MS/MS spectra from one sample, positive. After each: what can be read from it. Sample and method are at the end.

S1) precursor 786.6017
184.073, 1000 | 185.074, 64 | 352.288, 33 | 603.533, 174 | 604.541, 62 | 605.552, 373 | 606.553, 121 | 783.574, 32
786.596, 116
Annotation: Composition C44H85NO8P+; not identified further. Class: Glycerophospholipids. Estimated probability 0.98. Elutes at 558 s.
Assigned peaks: 184.073: C5H15NO4P+; 603.533: C39H71O4+ (C5H14NO4P lost); 604.541: C35H75NO4P+ (C9H10O4 lost); 786.596: precursor

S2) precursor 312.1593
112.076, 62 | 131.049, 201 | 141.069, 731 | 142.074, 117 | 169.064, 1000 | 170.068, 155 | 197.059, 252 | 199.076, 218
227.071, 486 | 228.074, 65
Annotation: Composition C19H22NO3+; not identified further. Class: Benzodioxoles. Estimated probability 1.00. Elutes at 393 s.
Assigned peaks: 112.076: C6H10NO+; 131.049: C9H7O+ (C10H15NO2 lost); 141.069: C11H9+ (C8H13NO3 lost); 169.064: C12H9O+ (C7H13NO2 lost); 197.059: C13H9O2+ (C6H13NO lost); 199.076: C13H11O2+ (C6H11NO lost); 227.071: C14H11O3+ (C5H11N lost)

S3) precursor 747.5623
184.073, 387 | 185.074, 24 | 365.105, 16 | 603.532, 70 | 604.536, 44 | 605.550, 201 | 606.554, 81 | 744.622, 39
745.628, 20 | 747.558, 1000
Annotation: Unknown. Elutes at 579 s.

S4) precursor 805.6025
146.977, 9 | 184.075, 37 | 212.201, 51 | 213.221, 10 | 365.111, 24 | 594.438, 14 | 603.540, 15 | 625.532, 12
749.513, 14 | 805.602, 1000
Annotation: Unknown. Elutes at 592 s.

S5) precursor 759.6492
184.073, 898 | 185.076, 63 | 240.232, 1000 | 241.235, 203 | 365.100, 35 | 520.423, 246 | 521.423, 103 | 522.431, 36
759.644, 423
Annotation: No confident match or formula. Elutes at 535 s.

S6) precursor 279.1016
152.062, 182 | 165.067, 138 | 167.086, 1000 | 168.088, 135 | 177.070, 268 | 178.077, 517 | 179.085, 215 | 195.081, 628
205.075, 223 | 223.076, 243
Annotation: Composition C18H15O3+; not identified further. Estimated probability 1.00. Elutes at 421 s.
Assigned peaks: 152.062: C12H8+•; 167.086: C13H11+ (C5H4O3 lost); 177.070: C14H9+ (C4H6O3 lost); 178.077: C14H10+•; 179.085: C14H11+ (C4H4O3 lost); 195.081: C14H11O+ (C4H4O2 lost); 223.076: C15H11O2+ (C3H4O lost)

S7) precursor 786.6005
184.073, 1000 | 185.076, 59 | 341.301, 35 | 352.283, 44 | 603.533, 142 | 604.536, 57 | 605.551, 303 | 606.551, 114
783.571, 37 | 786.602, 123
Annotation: Composition C44H85NO8P+; not identified further. Class: Glycerophospholipids. Estimated probability 0.98. Elutes at 566 s.
Assigned peaks: 184.073: C5H15NO4P+; 603.533: C39H71O4+ (C5H14NO4P lost); 605.551: C39H73O4+ (C5H12NO4P lost); 786.602: precursor

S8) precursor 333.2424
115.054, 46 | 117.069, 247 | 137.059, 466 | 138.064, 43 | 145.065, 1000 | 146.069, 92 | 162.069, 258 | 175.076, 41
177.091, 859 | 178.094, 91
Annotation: Putatively 10-Gingerol (C21H34O4, [M+H-H2O]+): C(CCCCCCC)CC(O)CC(=O)CCc1ccc(O)c(OC)c1 Chain isomers are possible. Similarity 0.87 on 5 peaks. Elutes at 440 s.
Assigned peaks: 117.069: C9H9+; 137.059: C8H9O2+ (C13H24O lost); 145.065: C10H9O+ (C11H24O2 lost); 177.091: C11H13O2+ (C10H20O lost)

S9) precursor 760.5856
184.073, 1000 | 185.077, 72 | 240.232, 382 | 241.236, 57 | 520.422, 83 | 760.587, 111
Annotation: Fragments are those of a phosphatidylcholine. Mass fits PC 34:1, C42H82NO8P, as [M+H]+. Elutes at 605 s.
Assigned peaks: 184.073: C5H15NO4P+; 240.232: C15H30NO+; 760.587: precursor

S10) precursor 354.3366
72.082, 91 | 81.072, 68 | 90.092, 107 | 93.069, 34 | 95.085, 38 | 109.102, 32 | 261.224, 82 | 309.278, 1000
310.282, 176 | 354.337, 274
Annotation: Likely formula C22H43NO2 ([M+H]+, ion C22H44NO2+). Estimated probability 0.98. Elutes at 464 s.
Assigned peaks: 90.092: C4H12NO+; 309.278: C20H37O2+ (C2H7N lost); 354.337: precursor
Possible structures for C22H43NO2 [M+H]+ (probability): 2-(dimethylamino)ethyl (Z)-octadec-9-enoate, CCCCCCCCC=CCCCCCCCC(=O)OCCN(C)C, p=18%; 1-(dimethylamino)ethyl (Z)-octadec-9-enoate, CCCCCCCCC=CCCCCCCCC(=O)OC(C)N(C)C, p=9%; other, p=73%

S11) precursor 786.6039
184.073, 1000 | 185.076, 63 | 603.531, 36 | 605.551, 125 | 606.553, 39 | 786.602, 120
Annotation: [M+H]+ of PC 36:2, C44H84NO8P (rule-based lipid annotation). Elutes at 612 s.
Assigned peaks: 184.073: C5H15NO4P+; 605.551: C39H73O4+ (C5H12NO4P lost); 786.602: precursor

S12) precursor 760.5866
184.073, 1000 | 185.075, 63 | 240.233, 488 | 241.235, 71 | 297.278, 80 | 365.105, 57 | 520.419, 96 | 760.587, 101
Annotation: Lipid: PC 34:1 (C42H82NO8P, [M+H]+). Sum composition; the individual chains are not resolved. Elutes at 639 s.
Assigned peaks: 184.073: C5H15NO4P+; 240.233: C15H30NO+; 297.278: C19H37O2+; 760.587: precursor

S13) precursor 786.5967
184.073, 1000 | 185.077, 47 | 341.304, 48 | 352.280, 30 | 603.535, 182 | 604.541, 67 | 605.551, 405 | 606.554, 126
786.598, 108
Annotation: PC 36:2, C44H84NO8P, [M+H]+; phosphatidylcholine by its class-specific fragments. Elutes at 552 s.
Assigned peaks: 184.073: C5H15NO4P+; 341.304: C21H41O3+; 603.535: C39H71O4+ (C5H14NO4P lost); 605.551: C39H73O4+ (C5H12NO4P lost); 786.598: precursor

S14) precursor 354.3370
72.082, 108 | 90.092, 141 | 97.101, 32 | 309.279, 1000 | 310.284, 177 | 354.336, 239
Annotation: Likely formula C22H43NO2 ([M+H]+, ion C22H44NO2+). Class: Fatty Acyls. Estimated probability 0.99. Elutes at 467 s.
Assigned peaks: 90.092: C4H12NO+; 309.279: C20H37O2+ (C2H7N lost); 354.336: precursor
Possible structures for C22H43NO2 [M+H]+ (probability): 2-(dimethylamino)ethyl (Z)-octadec-9-enoate, CCCCCCCCC=CCCCCCCCC(=O)OCCN(C)C, p=18%; 1-(dimethylamino)ethyl (Z)-octadec-9-enoate, CCCCCCCCC=CCCCCCCCC(=O)OC(C)N(C)C, p=9%; other, p=73%

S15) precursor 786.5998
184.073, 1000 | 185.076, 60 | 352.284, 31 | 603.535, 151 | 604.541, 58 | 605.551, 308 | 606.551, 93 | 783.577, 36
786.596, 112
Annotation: Composition C44H85NO8P+; not identified further. Class: Glycerophospholipids. Estimated probability 0.98. Elutes at 564 s.
Assigned peaks: 184.073: C5H15NO4P+; 603.535: C39H71O4+ (C5H14NO4P lost); 605.551: C39H73O4+ (C5H12NO4P lost)

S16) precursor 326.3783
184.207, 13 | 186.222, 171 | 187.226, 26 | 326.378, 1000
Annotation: Didecyl-dimethylammonium, CCCCCCCCCC[N+](C)(C)CCCCCCCCCC or a close isomer (C22H48N, [M]+). Class: Organonitrogen compounds. Estimated probability 0.96. Elutes at 473 s.
Assigned peaks: 184.207: C12H26N+ (C10H22 lost); 186.222: C12H28N+ (C10H20 lost); 326.378: precursor
Possible structures for C22H48N [M]+ (probability): Didecyl-dimethylammonium, CCCCCCCCCC[N+](C)(C)CCCCCCCCCC, p=96%; other, p=4%

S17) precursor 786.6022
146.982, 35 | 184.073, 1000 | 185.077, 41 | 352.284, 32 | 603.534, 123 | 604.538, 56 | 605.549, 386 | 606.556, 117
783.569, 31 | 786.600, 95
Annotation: Composition C44H85NO8P+; not identified further. Class: Glycerophospholipids. Estimated probability 0.98. Elutes at 562 s.
Assigned peaks: 184.073: C5H15NO4P+; 603.534: C39H71O4+ (C5H14NO4P lost); 605.549: C39H73O4+ (C5H12NO4P lost); 606.556: C35H77NO4P+ (C9H8O4 lost); 786.600: precursor

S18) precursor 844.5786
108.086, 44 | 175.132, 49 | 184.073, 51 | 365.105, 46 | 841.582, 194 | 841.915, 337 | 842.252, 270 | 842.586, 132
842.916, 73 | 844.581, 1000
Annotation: Not annotated. Elutes at 632 s.

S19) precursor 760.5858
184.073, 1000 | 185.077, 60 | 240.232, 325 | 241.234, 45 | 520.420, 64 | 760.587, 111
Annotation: Level 3: PC 34:1 | C42H82NO8P | [M+H]+. Only the total of carbons and double bonds is known. Elutes at 555 s.
Assigned peaks: 184.073: C5H15NO4P+; 240.232: C15H30NO+; 760.587: precursor

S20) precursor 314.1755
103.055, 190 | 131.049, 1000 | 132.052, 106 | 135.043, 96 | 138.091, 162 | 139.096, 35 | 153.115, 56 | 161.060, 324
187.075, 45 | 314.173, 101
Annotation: Composition C19H24NO3+; not identified further. Class: Benzodioxoles. Estimated probability 1.00. Elutes at 388 s.
Assigned peaks: 103.055: C8H7+; 131.049: C9H7O+ (C10H17NO2 lost); 135.043: C8H7O2+ (C11H17NO lost); 138.091: C8H12NO+ (C11H12O2 lost); 161.060: C10H9O2+ (C9H15NO lost); 187.075: C12H11O2+ (C7H13NO lost); 314.173: precursor

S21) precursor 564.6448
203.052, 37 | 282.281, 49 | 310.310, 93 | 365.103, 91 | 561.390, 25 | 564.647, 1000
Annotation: Unknown. Elutes at 621 s.

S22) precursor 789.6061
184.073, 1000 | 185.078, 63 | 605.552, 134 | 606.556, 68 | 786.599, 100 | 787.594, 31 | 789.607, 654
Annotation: Unassigned. Elutes at 635 s.

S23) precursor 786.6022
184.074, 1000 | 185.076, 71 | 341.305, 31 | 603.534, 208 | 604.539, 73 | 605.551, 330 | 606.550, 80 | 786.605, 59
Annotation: Fragments are those of a phosphatidylcholine. Mass fits PC 36:2, C44H84NO8P, as [M+H]+. Elutes at 551 s.
Assigned peaks: 184.074: C5H15NO4P+; 603.534: C39H71O4+ (C5H14NO4P lost); 605.551: C39H73O4+ (C5H12NO4P lost); 786.605: precursor

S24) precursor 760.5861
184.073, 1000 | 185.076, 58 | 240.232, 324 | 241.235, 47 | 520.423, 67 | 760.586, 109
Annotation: Fragments are those of a phosphatidylcholine. Mass fits PC 34:1, C42H82NO8P, as [M+H]+. Sum composition; the individual chains are not resolved. Elutes at 599 s.
Assigned peaks: 184.073: C5H15NO4P+; 240.232: C15H30NO+; 760.586: precursor

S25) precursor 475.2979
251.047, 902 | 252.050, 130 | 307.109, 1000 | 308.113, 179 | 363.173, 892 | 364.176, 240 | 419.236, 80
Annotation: Likely formula C28H43O4P ([M+H]+, ion C28H44O4P+). Class: Organic phosphoric acids and derivatives. Estimated probability 0.90. Elutes at 496 s.
Assigned peaks: 251.047: C12H12O4P+; 307.109: C16H20O4P+ (C12H24 lost); 363.173: C20H28O4P+ (C8H16 lost)
Possible structures for C28H43O4P [M+H]+ (probability): bis(2,4-ditert-butylphenyl) hydrogen phosphate, CC(C)(C)c1ccc(OP(=O)(O)Oc2ccc(C(C)(C)C)cc2C(C)(C)C)c(C(C)(C)C)c1, p=30%; bis(2,6-ditert-butylphenyl) hydrogen phosphate, CC(C)(C)c1cccc(C(C)(C)C)c1OP(=O)(O)Oc1c(C(C)(C)C)cccc1C(C)(C)C, p=7%; CC(C)(C)CC(C)(C)c1ccc(OP(=O)(O)Oc2ccc(C(C)(C)CC(C)(C)C)cc2)cc1, p=4%; bis(3,5-ditert-butylphenyl) hydrogen phosphate, CC(C)(C)c1cc(OP(=O)(O)Oc2cc(C(C)(C)C)cc(C(C)(C)C)c2)cc(C(C)(C)C)c1, p=3%; other, p=56%

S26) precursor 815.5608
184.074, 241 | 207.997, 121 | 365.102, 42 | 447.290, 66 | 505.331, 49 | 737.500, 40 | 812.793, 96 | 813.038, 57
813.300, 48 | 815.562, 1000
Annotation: No annotation. Elutes at 619 s.

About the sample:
Source given for the study: food metagenome
Mass spectrometer: maXis
Sample: material: Salad_dressing_NFS_for_salads; extract: ethanol; method: C18 RP-UHPLC, positive mode, maXis Impact
Project: GFOP - Food - Plate8 normalLQ
Tags: Global FoodOmics, GFOP, food, beverage, liquid, metabolome
MassIVE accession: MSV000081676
